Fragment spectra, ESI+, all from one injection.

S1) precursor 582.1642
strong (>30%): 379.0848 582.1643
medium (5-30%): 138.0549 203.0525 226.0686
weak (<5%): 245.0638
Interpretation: Ion C20H33NNaO17+, likely [M+Na]+ of C20H33NO17; structure open. Likely class: Organooxygen compounds. RT 1.9 min.
Assigned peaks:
  138.0549 = C7H8NO2+
  203.0525 = C6H12NaO6+
  226.0686 = C8H13NNaO5+
  379.0848 = C12H20NaO12+
  582.1643 = precursor

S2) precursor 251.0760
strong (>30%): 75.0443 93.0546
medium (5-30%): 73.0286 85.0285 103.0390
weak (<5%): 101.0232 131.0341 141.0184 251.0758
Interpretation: Best ion formula, uncertain: C9H15O8+. RT 2.1 min.
Assigned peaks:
  73.0286 = C3H5O2+ loss of C6H10O6
  75.0443 = C3H7O2+ loss of C6H8O6
  85.0285 = C4H5O2+ loss of C5H10O6
  93.0546 = C3H9O3+ loss of C6H6O5
  103.0390 = C4H7O3+ loss of C5H8O5
  251.0758 = precursor
Ranked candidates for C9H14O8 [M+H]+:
  0.19 O=C1OC(C(O)CO)C(OCC(O)CO)=C1O
  0.12 O=C1OC(C(O)CO)C(O)=C1OCC(O)CO
  0.05 O=C1OC(C(CO)OCC(O)CO)C(O)=C1O
  0.64 not listed

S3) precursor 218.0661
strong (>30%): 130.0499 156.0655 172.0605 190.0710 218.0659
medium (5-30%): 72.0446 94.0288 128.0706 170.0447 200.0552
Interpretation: Composition C8H12NO6+; not identified further. RT 2.1 min.
Assigned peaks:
  72.0446 = C3H6NO+ loss of C5H6O5
  94.0288 = C5H4NO+ loss of C3H8O5
  128.0706 = C6H10NO2+ loss of C2H2O4
  130.0499 = C5H8NO3+ loss of C3H4O3
  156.0655 = C7H10NO3+ loss of CH2O3
  170.0447 = C7H8NO4+ loss of CH4O2
  172.0605 = C7H10NO4+ loss of CH2O2
  190.0710 = C7H12NO5+ loss of CO
  200.0552 = C8H10NO5+ loss of H2O
  218.0659 = precursor

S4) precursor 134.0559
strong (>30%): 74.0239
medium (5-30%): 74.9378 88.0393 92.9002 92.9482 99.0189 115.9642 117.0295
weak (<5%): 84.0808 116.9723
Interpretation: Composition C3H8N3O3+; not identified further. RT 2.2 min.
Assigned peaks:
  74.0239 = C2H4NO2+ loss of CH4N2O
  99.0189 = C3H3N2O2+ loss of H2O + NH3
  117.0295 = C3H5N2O3+ loss of NH3

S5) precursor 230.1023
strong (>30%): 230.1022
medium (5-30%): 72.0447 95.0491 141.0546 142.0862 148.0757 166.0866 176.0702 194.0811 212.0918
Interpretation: Composition C10H16NO5+; not identified further. RT 2.2 min.
Assigned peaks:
  72.0447 = C3H6NO+ loss of C7H10O4
  95.0491 = C6H7O+ loss of C4H9NO4
  141.0546 = C7H9O3+ loss of C3H7NO2
  142.0862 = C7H12NO2+ loss of C3H4O3
  148.0757 = C9H10NO+ loss of CH6O4
  166.0866 = C9H12NO2+ loss of CH2O2 + H2O
  176.0702 = C10H10NO2+ loss of 3 H2O
  194.0811 = C10H12NO3+ loss of 2 H2O
  212.0918 = C10H14NO4+ loss of H2O
  230.1022 = precursor

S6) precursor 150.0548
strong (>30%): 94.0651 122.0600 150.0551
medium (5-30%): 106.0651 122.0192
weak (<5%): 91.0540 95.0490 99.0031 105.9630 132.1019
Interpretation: Composition C8H8NO2+; not identified further. Likely class: Pyridines and derivatives. RT 2.4 min.
Assigned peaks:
  91.0540 = C7H7+ loss of CHNO2
  94.0651 = C6H8N+ loss of C2O2
  95.0490 = C6H7O+ loss of C2HNO
  106.0651 = C7H8N+ loss of CO2
  122.0600 = C7H8NO+ loss of CO
  150.0551 = precursor
Ranked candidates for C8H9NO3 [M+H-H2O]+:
  0.30 Pyridoxal, Cc1ncc(CO)c(C=O)c1O
  0.70 not listed

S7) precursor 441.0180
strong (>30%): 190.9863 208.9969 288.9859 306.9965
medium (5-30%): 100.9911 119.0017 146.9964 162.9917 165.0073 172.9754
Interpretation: Unknown. RT 2.5 min.

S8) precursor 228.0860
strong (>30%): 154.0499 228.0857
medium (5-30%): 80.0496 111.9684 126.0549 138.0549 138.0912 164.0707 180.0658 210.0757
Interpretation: Composition C10H14NO5+; not identified further. RT 2.5 min.
Assigned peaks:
  80.0496 = C5H6N+ loss of C5H8O5
  126.0549 = C6H8NO2+ loss of C4H6O3
  138.0549 = C7H8NO2+ loss of C3H6O3
  138.0912 = C8H12NO+ loss of C2H2O4
  154.0499 = C7H8NO3+ loss of C3H6O2
  164.0707 = C9H10NO2+ loss of CH2O2 + H2O
  180.0658 = C9H10NO3+ loss of CH4O2
  210.0757 = C10H12NO4+ loss of H2O
  228.0857 = precursor

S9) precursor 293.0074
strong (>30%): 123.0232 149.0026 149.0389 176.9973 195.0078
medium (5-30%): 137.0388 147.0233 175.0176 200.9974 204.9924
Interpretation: Not annotated. RT 2.6 min.

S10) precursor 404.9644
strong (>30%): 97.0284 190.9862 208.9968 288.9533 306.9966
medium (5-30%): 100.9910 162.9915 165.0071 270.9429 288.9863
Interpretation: Unknown. RT 2.6 min.

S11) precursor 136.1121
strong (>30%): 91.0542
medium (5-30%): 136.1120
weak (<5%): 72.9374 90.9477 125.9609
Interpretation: Composition C9H14N+; not identified further. Likely class: Benzene and substituted derivatives. RT 2.9 min.
Assigned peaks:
  91.0542 = C7H7+ loss of C2H7N
  136.1120 = precursor

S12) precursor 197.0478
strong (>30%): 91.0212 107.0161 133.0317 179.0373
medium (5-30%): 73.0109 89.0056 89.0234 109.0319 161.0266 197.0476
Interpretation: Composition C6H13O5S+; not identified further. RT 2.9 min.
Assigned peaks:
  73.0109 = C3H5S+ loss of C3H8O5
  89.0056 = C3H5OS+ loss of C3H8O4
  89.0234 = C3H5O3+ loss of C3H8O2S
  91.0212 = C3H7OS+ loss of C3H6O4
  107.0161 = C3H7O2S+ loss of C3H6O3
  109.0319 = C3H9O2S+ loss of C3H4O3
  133.0317 = C5H9O2S+ loss of CH2O2 + H2O
  161.0266 = C6H9O3S+ loss of 2 H2O
  179.0373 = C6H11O4S+ loss of H2O
  197.0476 = precursor

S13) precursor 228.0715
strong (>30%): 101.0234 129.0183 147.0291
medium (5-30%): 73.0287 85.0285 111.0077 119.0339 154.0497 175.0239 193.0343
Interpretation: Ion C6H14NO8+, likely [M+NH4]+ of C6H10O8; structure open. RT 3.1 min.
Assigned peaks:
  73.0287 = C3H5O2+ loss of C3H9NO6
  85.0285 = C4H5O2+ loss of C2H9NO6
  101.0234 = C4H5O3+ loss of C2H9NO5
  111.0077 = C5H3O3+ loss of CH11NO5
  119.0339 = C4H7O4+ loss of C2H7NO4
  129.0183 = C5H5O4+ loss of CH9NO4
  147.0291 = C5H7O5+ loss of CH7NO3
  175.0239 = C6H7O6+ loss of 2 H2O + NH3
  193.0343 = C6H9O7+ loss of H2O + NH3
Ranked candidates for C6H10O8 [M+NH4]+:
  0.39 5-formyloxy-2,3,4,5-tetrahydroxypentanoic acid, O=COC(O)C(O)C(O)C(O)C(=O)O
  0.08 Mucic acid, O=C(O)C(O)C(O)C(O)C(O)C(=O)O
  0.06 3,4,5,5,6-pentahydroxyoxane-2-carboxylic acid, O=C(O)C1OC(O)C(O)(O)C(O)C1O
  0.03 3,3,4,5,6-pentahydroxyoxane-2-carboxylic acid, O=C(O)C1OC(O)C(O)C(O)C1(O)O
  0.44 not listed

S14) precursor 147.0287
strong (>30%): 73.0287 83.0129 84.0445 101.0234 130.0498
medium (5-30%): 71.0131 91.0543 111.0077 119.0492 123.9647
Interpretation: Composition C5H7O5+; not identified further. May be an in-source fragment. RT 3.1 min.
Assigned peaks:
  71.0131 = C3H3O2+ loss of C2H4O3
  73.0287 = C3H5O2+ loss of C2H2O3
  83.0129 = C4H3O2+ loss of CH2O2 + H2O
  101.0234 = C4H5O3+ loss of CH2O2
  111.0077 = C5H3O3+ loss of 2 H2O

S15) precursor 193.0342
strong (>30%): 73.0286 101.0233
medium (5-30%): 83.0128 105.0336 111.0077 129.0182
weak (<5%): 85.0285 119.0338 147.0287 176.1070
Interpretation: Ion C6H9O7+, likely [M+H]+ of C6H8O7; structure open. RT 3.2 min.
Assigned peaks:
  73.0286 = C3H5O2+ loss of C3H4O5
  83.0128 = C4H3O2+ loss of C2H6O5
  85.0285 = C4H5O2+ loss of C2H4O5
  101.0233 = C4H5O3+ loss of C2H4O4
  111.0077 = C5H3O3+ loss of CH6O4
  129.0182 = C5H5O4+ loss of CH2O2 + H2O
  147.0287 = C5H7O5+ loss of CH2O2
Ranked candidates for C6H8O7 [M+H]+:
  0.30 Glucaro-1,4-lactone, O=C1OC(C(O)C(=O)O)C(O)C1O
  0.06 3-hydroxypropane-1,1,3-tricarboxylic acid, O=C(O)C(O)CC(C(=O)O)C(=O)O
  0.05 Isocitric acid, O=C(O)CC(C(=O)O)C(O)C(=O)O
  0.05 galactaro-1,5-lactone, O=C1OC(C(=O)O)C(O)C(O)C1O
  0.54 not listed

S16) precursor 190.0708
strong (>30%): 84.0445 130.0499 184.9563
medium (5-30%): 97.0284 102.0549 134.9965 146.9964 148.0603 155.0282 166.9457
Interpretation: Ion C7H12NO5+, likely [M+H]+ of C7H11NO5; structure open. Likely class: Carboxylic acids and derivatives. RT 3.6 min.
Assigned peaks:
  84.0445 = C4H6NO+ loss of C3H6O4
  97.0284 = C5H5O2+ loss of C2H7NO3
  102.0549 = C4H8NO2+ loss of C3H4O3
  130.0499 = C5H8NO3+ loss of C2H4O2
  148.0603 = C5H10NO4+ loss of C2H2O
Ranked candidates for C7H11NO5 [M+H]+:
  0.34 N-acetyl-dl-glutamic acid, CC(=O)NC(CCC(=O)O)C(=O)O
  0.66 not listed

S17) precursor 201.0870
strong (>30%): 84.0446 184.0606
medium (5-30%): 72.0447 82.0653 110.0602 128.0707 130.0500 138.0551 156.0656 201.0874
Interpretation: Composition C8H13N2O4+; not identified further. Likely class: Carboxylic acids and derivatives. RT 4.2 min.
Assigned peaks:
  72.0447 = C3H6NO+ loss of C5H7NO3
  82.0653 = C5H8N+ loss of C3H5NO4
  84.0446 = C4H6NO+ loss of C4H7NO3
  110.0602 = C6H8NO+ loss of C2H5NO3
  128.0707 = C6H10NO2+ loss of C2H3NO2
  130.0500 = C5H8NO3+ loss of C3H5NO
  138.0551 = C7H8NO2+ loss of CH5NO2
  156.0656 = C7H10NO3+ loss of CH3NO
  184.0606 = C8H10NO4+ loss of NH3
  201.0874 = precursor

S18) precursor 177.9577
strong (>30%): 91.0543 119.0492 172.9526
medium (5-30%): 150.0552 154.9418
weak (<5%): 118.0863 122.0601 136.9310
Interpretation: Unassigned. RT 4.3 min.

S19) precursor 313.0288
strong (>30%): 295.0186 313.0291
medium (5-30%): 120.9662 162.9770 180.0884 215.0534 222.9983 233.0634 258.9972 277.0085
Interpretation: Level 3: related to the [M+Na]+ ion of Glucose 6-phosphate, O=CC(O)C(O)C(O)C(O)COP(=O)(O)O, with +CH2O (+30.0106 Da). So [M+Na]+ of C7H15O10P. Treat the relationship as a lead only. RT 4.5 min.
Assigned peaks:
  162.9770 = C2H5NaO5P+ loss of C5H10O5
  215.0534 = C7H12NaO6+ loss of H3PO4
  222.9983 = C4H9NaO7P+ loss of C3H6O3
  233.0634 = C7H14NaO7+ loss of HPO3
  295.0186 = C7H13NaO9P+ loss of H2O
  313.0291 = precursor

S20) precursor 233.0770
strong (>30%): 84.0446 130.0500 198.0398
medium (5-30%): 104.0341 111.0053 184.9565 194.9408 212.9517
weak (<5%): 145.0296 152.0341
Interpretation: Ion C8H13N2O6+, likely [M+H]+ of C8H12N2O6; structure open. Likely class: Carboxylic acids and derivatives. RT 4.7 min.
Assigned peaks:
  84.0446 = C4H6NO+ loss of C4H7NO5
  104.0341 = C3H6NO3+ loss of C5H7NO3
  130.0500 = C5H8NO3+ loss of C3H5NO3
  152.0341 = C7H6NO3+ loss of CH7NO3
  198.0398 = C8H8NO5+ loss of H2O + NH3
Ranked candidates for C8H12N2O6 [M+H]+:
  0.19 5-amino-2-[(2-carboxyacetyl)amino]-5-oxopentanoic acid, NC(=O)CCC(NC(=O)CC(=O)O)C(=O)O (in silico)
  0.81 not listed

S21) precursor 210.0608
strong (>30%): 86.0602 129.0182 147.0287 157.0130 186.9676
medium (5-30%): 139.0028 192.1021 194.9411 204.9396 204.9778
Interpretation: Composition C6H12NO7+; not identified further. RT 5.5 min.
Assigned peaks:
  129.0182 = C5H5O4+ loss of CH7NO3
  147.0287 = C5H7O5+ loss of CH5NO2
  157.0130 = C6H5O5+ loss of 2 H2O + NH3

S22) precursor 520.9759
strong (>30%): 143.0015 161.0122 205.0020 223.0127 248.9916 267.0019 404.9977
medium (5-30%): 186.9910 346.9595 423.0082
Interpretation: Not annotated. RT 5.6 min.

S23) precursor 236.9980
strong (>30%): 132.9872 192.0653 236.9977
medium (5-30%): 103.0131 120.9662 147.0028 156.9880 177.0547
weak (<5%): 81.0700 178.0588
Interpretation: No confident match or formula. RT 5.8 min.

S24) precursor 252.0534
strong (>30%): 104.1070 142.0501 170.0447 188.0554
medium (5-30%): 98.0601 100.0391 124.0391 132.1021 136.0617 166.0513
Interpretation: Ion C8H14NO6S+, likely [M+H]+ of C8H13NO6S; structure open. Likely class: Carboxylic acids and derivatives. RT 5.8 min.
Assigned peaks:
  98.0601 = C5H8NO+ loss of C3H6O5S
  100.0391 = C4H6NO2+ loss of C4H8O4S
  104.1070 = C5H14NO+ loss of C3O5S
  124.0391 = C6H6NO2+ loss of C2H8O4S
  132.1021 = C6H14NO2+ loss of C2O4S
  142.0501 = C6H8NO3+ loss of C2H6O3S
  170.0447 = C7H8NO4+ loss of CH6O2S
  188.0554 = C7H10NO5+ loss of CH4OS
Ranked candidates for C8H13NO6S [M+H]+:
  0.22 CS(=O)CCC(NC(=O)CC(=O)O)C(=O)O (in silico)
  0.78 not listed

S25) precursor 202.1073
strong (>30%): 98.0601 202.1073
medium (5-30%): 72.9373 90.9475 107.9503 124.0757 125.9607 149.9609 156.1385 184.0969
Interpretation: Composition C9H16NO4+; not identified further. RT 6.2 min.
Assigned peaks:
  98.0601 = C5H8NO+ loss of C4H8O3
  124.0757 = C7H10NO+ loss of C2H6O3
  184.0969 = C9H14NO3+ loss of H2O
  202.1073 = precursor

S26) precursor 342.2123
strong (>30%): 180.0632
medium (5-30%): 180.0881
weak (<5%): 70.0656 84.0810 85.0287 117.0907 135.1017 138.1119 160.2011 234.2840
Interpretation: Unknown. RT 7.2 min.

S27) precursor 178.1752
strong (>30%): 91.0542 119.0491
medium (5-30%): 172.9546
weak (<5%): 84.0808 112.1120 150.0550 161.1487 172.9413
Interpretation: Not annotated. RT 7.3 min.

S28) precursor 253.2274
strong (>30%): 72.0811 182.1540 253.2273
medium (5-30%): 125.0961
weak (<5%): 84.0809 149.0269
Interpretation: Composition C15H29N2O+; not identified further. RT 7.4 min.
Assigned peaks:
  72.0811 = C4H10N+ loss of C11H19NO
  125.0961 = C8H13O+ loss of C7H16N2
  182.1540 = C11H20NO+ loss of C4H9N
  253.2273 = precursor

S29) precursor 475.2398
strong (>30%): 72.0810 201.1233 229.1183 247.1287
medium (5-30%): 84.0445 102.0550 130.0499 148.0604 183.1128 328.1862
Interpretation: Ion C20H35N4O9+, likely [M+H]+ of C20H34N4O9; structure open. Likely class: Polypeptides. RT 7.4 min.
Assigned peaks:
  72.0810 = C4H10N+
  84.0445 = C4H6NO+
  102.0550 = C4H8NO2+
  130.0499 = C5H8NO3+
  148.0604 = C5H10NO4+
  183.1128 = C9H15N2O2+
  201.1233 = C9H17N2O3+
  229.1183 = C10H17N2O4+
  247.1287 = C10H19N2O5+
  328.1862 = C15H26N3O5+ loss of C5H9NO4
Ranked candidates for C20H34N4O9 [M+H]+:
  0.20 CC(C)C(NC(=O)C(N)CCC(=O)O)C(=O)NC(C(=O)NC(CCC(=O)O)C(=O)O)C(C)C (in silico)
  0.80 not listed

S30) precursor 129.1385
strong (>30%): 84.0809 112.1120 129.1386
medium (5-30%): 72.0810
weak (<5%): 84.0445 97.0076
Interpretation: Composition C7H17N2+; not identified further. Likely class: Organonitrogen compounds. May be an in-source fragment. RT 7.5 min.
Assigned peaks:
  72.0810 = C4H10N+ loss of C3H7N
  84.0809 = C5H10N+ loss of C2H7N
  112.1120 = C7H14N+ loss of NH3
  129.1386 = precursor

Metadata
Sample origin: Solanum lycopersicum
Mass spectrometer: Q Exactive
Preparation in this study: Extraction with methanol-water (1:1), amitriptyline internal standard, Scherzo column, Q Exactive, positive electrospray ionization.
Material: Seedling
Time: 1 days post planting
Extract: methanol-water (1:1)
Method: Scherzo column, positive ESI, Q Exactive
Study: Tomato Endophyte Positive Mode
Repository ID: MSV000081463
